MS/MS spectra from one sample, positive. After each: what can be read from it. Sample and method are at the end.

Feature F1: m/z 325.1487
117.0911=100 C6H13O2+
85.0287=31 C4H5O2+
213.1238=29
136.0758=18
99.0805=17 C6H11O+
164.0345=16
127.0391=14 C6H7O3+ (C7H18O6 lost)
97.0286=12 C5H5O2+
145.0498=12 C6H9O4+ (C7H16O5 lost)
211.1445=12
183.1497=11
150.0553=10
105.0185=10 C3H5O4+
118.0959=7
162.0785=7
116.0718=5
144.0676=5
109.0298=5
Best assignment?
Likely formula C13H24O9 ([M+H]+, ion C13H25O9+). Another ion of the same compound would help confirm this. Observed at 1.0 min.

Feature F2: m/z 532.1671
162.0552=100 C9H8NO2+
208.0608=46 C10H10NO4+
190.0500=40 C10H8NO3+
147.0765=25
126.0564=10
188.0732=8
109.0297=8
127.0405=8
334.0987=8 C9H20NO12+ (C13H10O2 lost)
85.0292=7 C4H5O2+
163.0610=6
189.0755=6 C8H13O5+
140.0699=5 C7H10NO2+
86.0974=4
147.0663=4
157.1351=4
316.0859=3
146.0614=3
Annotation?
Likely formula C22H29NO14 ([M+H]+, ion C22H30NO14+). Observed at 1.0 min.

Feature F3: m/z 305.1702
100.0758=100 C5H10NO+
146.0813=75 C6H12NO3+ (C7H13NO3 lost)
259.1651=32 C12H23N2O4+ (CH2O2 lost)
305.1711=23 precursor
84.0810=13 C5H10N+
132.1021=13 C6H14NO2+ (C7H11NO4 lost)
86.0966=12 C5H12N+
215.1395=11 C10H19N2O3+ (C3H6O3 lost)
287.1594=9 C13H23N2O5+ (H2O lost)
261.0546=9
116.0707=8 C5H10NO2+ (C8H15NO4 lost)
243.1705=8 C12H23N2O3+ (CH2O3 lost)
101.0802=6
130.0867=6 C6H12NO2+ (C7H13NO4 lost)
241.1553=5 C12H21N2O3+ (CH2O2 + H2O lost)
147.0853=5
260.1684=5
82.0654=5 C5H8N+
What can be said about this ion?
Likely formula C13H24N2O6 ([M+H]+, ion C13H25N2O6+). Observed at 1.0 min.
Candidates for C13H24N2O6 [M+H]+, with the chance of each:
  CCC(C)C(NC(=O)C(NC(C)C(=O)O)C(C)O)C(=O)O (in silico) (5%)
  CCC(C)C(NC(=O)C(C)NC(C(=O)O)C(C)O)C(=O)O (in silico) (5%)
  something else (90%)

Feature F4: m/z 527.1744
527.1729=100 precursor
131.0494=28 C9H7O+
350.0860=21 C13H18O11+•
185.0579=19 C10H10NaO2+
161.0921=18
144.0672=15
170.0240=13
140.0696=9
365.1249=5 C18H21O8+ (C4H11NaO5 lost)
204.1256=5
349.1305=4 C18H21O7+ (C4H11NaO6 lost)
163.0772=4
203.0546=3 C8H11O6+
185.0450=3 C8H9O5+
282.0332=3 C10H11NaO8+•
132.0536=3
310.8669=3
199.1148=3
Which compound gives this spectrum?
Likely formula C22H32O13 ([M+Na]+, ion C22H32NaO13+). Observed at 1.4 min.

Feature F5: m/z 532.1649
162.0551=100 C9H8NO2+
208.0606=76 C10H10NO4+
190.0500=39 C10H8NO3+
146.0603=11 C9H8NO+
163.0582=11
370.1130=11 C16H20NO9+ (C6H10O5 lost)
85.0286=10 C4H5O2+
192.0661=9 C10H10NO3+
209.0637=9
174.0549=9 C10H8NO2+
159.1039=7
127.0392=7 C6H7O3+
109.0296=6
191.0561=5
225.0789=5
177.1149=5
204.0686=5
97.0295=4
Best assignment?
Likely formula C22H29NO14 ([M+H]+, ion C22H30NO14+). Observed at 1.5 min.

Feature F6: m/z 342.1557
306.1329=100 C16H20NO5+ (2 H2O lost)
324.1440=90 C16H22NO6+ (H2O lost)
180.1022=54 C10H14NO2+ (C6H10O5 lost)
120.0809=51 C8H10N+
119.0527=40
165.0579=27 C12H7N+•
200.1398=22
116.0707=22 C5H10NO2+
86.0965=21 C5H12N+
307.1357=20
258.1125=19 C15H16NO3+ (CH8O4 lost)
132.0825=18
97.0284=18 C5H5O2+
325.1468=17
192.1023=15 C11H14NO2+ (C5H10O5 lost)
264.1241=14 C14H18NO4+ (C2H6O3 lost)
127.0405=14
246.1162=13
Which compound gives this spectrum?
Likely formula C16H23NO7 ([M+H]+, ion C16H24NO7+). Likely class: Carboxylic acids and derivatives. Observed at 1.5 min.
Candidates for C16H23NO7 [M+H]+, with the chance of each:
  COC(=O)C(Cc1ccccc1)NCC(=O)C(O)C(O)C(O)CO (20%)
  COC(=O)C(Cc1ccccc1)NCC1(O)OC(CO)C(O)C1O (in silico) (6%)
  something else (74%)

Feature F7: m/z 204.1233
158.1178=100 C8H16NO2+ (CH2O2 lost)
118.0863=78 C5H12NO2+ (C4H6O2 lost)
188.0708=32
139.9823=31
87.0441=27 C4H7O2+ (C5H11NO2 lost)
146.0601=20
116.0721=13
159.1215=12
204.1259=11
141.9781=9
150.0318=9
163.9424=8
140.1089=7
186.1152=7
147.0823=6
181.9535=6
85.0294=6 C4H5O2+ (C5H13NO2 lost)
141.0275=6
What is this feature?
Composition C9H18NO4+; not identified further. Observed at 1.5 min.

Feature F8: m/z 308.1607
84.0809=100 C5H10N+
120.0809=67 C8H10N+ (C7H12N2O4 lost)
161.0922=46 C6H13N2O3+ (C9H9NO lost)
144.0656=41 C6H10NO3+ (C9H12N2O lost)
85.0842=12
308.1639=10 precursor
84.0446=8 C4H6NO+
146.0600=6 C9H8NO+ (C6H14N2O3 lost)
291.1341=6 C15H19N2O4+ (NH3 lost)
177.0573=6
121.0841=6
147.0460=6
165.1047=3
162.0976=3
131.0506=3
145.0708=3
116.0716=2
147.0654=2
Annotation?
Likely formula C15H21N3O4 ([M+H]+, ion C15H22N3O4+). Observed at 1.6 min.
Candidates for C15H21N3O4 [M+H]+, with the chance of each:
  COC(=O)C(CCC(N)=O)NC(=O)C(N)Cc1ccccc1 (in silico) (20%)
  something else (80%)

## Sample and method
Sample origin: Zea mays
Acquired on: Q-Exactive
Preparation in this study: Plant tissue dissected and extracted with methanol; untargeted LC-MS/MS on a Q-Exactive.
Material: corn plant tissue
Extract: methanol
Treatment: untreated control
Data set: Corn-Bacillus Interaction V
MassIVE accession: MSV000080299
